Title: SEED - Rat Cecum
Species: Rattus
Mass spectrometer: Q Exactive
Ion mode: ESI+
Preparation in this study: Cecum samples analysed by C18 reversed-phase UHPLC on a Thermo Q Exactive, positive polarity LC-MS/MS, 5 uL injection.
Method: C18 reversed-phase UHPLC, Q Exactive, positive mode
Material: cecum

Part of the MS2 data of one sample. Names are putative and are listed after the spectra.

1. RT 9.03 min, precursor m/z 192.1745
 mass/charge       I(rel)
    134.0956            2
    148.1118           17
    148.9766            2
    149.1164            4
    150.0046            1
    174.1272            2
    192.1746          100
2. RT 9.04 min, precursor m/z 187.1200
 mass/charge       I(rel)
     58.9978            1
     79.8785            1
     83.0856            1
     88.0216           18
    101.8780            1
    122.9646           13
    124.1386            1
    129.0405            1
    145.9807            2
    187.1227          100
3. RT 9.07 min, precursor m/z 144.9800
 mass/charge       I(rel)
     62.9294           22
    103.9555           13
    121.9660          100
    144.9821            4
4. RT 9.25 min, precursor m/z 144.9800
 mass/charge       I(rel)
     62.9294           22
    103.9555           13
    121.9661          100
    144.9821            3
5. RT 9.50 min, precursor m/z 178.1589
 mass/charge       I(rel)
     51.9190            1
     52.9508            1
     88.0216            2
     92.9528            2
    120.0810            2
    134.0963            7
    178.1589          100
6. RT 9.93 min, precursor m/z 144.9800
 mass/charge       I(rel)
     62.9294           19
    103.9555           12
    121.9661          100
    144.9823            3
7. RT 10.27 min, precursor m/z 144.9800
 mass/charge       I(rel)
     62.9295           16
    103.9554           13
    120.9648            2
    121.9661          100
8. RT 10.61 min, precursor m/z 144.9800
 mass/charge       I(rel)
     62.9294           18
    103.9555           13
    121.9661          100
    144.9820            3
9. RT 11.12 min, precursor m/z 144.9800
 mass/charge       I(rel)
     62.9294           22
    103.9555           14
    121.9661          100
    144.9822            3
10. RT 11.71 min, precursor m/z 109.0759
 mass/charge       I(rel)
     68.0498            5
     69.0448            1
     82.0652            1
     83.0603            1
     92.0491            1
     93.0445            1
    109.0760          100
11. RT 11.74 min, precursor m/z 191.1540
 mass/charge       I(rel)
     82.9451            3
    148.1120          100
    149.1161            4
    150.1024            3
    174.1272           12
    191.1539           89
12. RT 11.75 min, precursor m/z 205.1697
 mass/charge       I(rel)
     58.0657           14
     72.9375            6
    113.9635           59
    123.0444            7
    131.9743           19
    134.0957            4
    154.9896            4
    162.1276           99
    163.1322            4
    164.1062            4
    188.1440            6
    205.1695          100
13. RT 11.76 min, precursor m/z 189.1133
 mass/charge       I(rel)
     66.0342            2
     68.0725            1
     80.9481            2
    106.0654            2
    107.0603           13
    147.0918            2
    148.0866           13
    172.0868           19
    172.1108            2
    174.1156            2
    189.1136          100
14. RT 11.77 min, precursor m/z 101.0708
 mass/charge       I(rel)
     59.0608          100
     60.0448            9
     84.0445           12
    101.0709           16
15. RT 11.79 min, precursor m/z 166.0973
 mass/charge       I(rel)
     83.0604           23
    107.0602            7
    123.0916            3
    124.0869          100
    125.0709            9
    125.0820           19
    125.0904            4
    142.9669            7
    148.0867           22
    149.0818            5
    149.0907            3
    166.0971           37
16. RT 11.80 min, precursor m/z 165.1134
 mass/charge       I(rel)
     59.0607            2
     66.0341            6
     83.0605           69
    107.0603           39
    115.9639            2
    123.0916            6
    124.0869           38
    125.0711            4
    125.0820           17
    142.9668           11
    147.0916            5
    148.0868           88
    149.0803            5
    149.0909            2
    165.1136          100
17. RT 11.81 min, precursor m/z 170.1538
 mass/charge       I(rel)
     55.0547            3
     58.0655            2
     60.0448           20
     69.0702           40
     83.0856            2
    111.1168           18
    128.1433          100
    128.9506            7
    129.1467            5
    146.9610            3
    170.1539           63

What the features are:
1 (192.1745): Ion formula C13H22N+; adduct and structure open.
Assigned peaks: 134.0956: C9H12N+ loss of C4H10 | 148.1118: C10H14N+ loss of C3H8 | 192.1746: precursor
2 (187.1200): Unknown.
3 (144.9800): No confident match or formula.
4 (144.9800): Unknown.
5 (178.1589): Ion C12H20N+, likely [M+H]+ of C12H19N; structure open.
Assigned peaks: 120.0810: C8H10N+ loss of C4H10 | 134.0963: C9H12N+ loss of C3H8 | 178.1589: precursor
Chance of each structure: triethyl(phenyl)azanium, CC[N+](CC)(CC)c1ccccc1 as [M]+: 0.05 | 5-ethyl-N-methyl-2-propan-2-ylaniline, CCc1ccc(C(C)C)c(NC)c1 as [M+H]+: 0.04 | 4-heptan-4-ylpyridine, CCCC(CCC)c1ccncc1 as [M+H]+: 0.04 | other: 0.87
6 (144.9800): No annotation.
7 (144.9800): Unknown.
8 (144.9800): Unassigned.
9 (144.9800): Unknown.
10 (109.0759): Ion formula C6H9N2+; adduct and structure open.
Assigned peaks: 68.0498: C4H6N+ loss of C2H3N | 69.0448: C3H5N2+ loss of C3H4 | 82.0652: C5H8N+ loss of HCN | 83.0603: C4H7N2+ loss of C2H2 | 92.0491: C6H6N+ loss of NH3 | 93.0445: C5H5N2+ loss of CH4 | 109.0760: precursor
11 (191.1540): Ion C12H19N2+, likely [M+H]+ of C12H18N2; structure open.
Assigned peaks: 148.1120: C10H14N+ loss of C2H5N | 174.1272: C12H16N+ loss of NH3 | 191.1539: precursor
12 (205.1697): Ion C13H21N2+, likely [M+H]+ of C13H20N2; structure open.
Assigned peaks: 58.0657: C3H8N+ | 134.0957: C9H12N+ loss of C4H9N | 162.1276: C11H16N+ loss of C2H5N | 188.1440: C13H18N+ loss of NH3 | 205.1695: precursor
Chance of each structure for C13H20N2 [M+H]+: 1-(3,5-dimethylphenyl)-1,4-diazepane, Cc1cc(C)cc(N2CCCNCC2)c1: 0.09 | 1-(2,6-dimethylphenyl)-1,4-diazepane, Cc1cccc(C)c1N1CCCNCC1: 0.05 | 1-(3,4-dimethylphenyl)-1,4-diazepane, Cc1ccc(N2CCCNCC2)cc1C: 0.05 | other: 0.81
13 (189.1133): Ion formula C10H13N4+; adduct and structure open. (p = 1.00).
Assigned peaks: 66.0342: C4H4N+ | 106.0654: C7H8N+ loss of C3H5N3 | 107.0603: C6H7N2+ loss of C4H6N2 | 147.0918: C9H11N2+ loss of CH2N2 | 148.0866: C8H10N3+ loss of C2H3N | 172.0868: C10H10N3+ loss of NH3 | 189.1136: precursor
14 (101.0708): Ion C4H9N2O+, likely [M+H]+ of C4H8N2O; structure open. Class: Carboxylic acids and derivatives.
Assigned peaks: 59.0608: C2H7N2+ loss of C2H2O | 60.0448: C2H6NO+ loss of C2H3N | 84.0445: C4H6NO+ loss of NH3 | 101.0709: precursor
15 (166.0973): Ion C8H12N3O+, likely [M+H]+ of C8H11N3O; structure open. (p = 0.88).
Assigned peaks: 83.0604: C4H7N2+ loss of C4H5NO | 107.0602: C6H7N2+ loss of C2H5NO | 124.0869: C6H10N3+ loss of C2H2O | 125.0709: C6H9N2O+ loss of C2H3N | 148.0867: C8H10N3+ loss of H2O | 166.0971: precursor
Chance of each structure for C8H11N3O [M+H]+: N-(2,5-dimethylpyrimidin-4-yl)acetamide, CC(=O)Nc1nc(C)ncc1C (in silico): 0.09 | CC(=O)Nc1cnc(C)nc1C (in silico): 0.04 | CC(=O)Nc1nc(C)cnc1C (in silico): 0.04 | other: 0.83
16 (165.1134): Ion formula C8H13N4+; adduct and structure open. (p = 1.00).
Assigned peaks: 66.0341: C4H4N+ loss of C4H9N3 | 83.0605: C4H7N2+ loss of C4H6N2 | 107.0603: C6H7N2+ loss of C2H6N2 | 123.0916: C7H11N2+ loss of CH2N2 | 124.0869: C6H10N3+ loss of C2H3N | 125.0820: C5H9N4+ loss of C3H4 | 148.0868: C8H10N3+ loss of NH3 | 165.1136: precursor
17 (170.1538): Ion formula C10H20NO+; adduct and structure open.
Assigned peaks: 60.0448: C2H6NO+ | 69.0702: C5H9+ | 111.1168: C8H15+ loss of C2H5NO | 128.1433: C8H18N+ loss of C2H2O | 170.1539: precursor
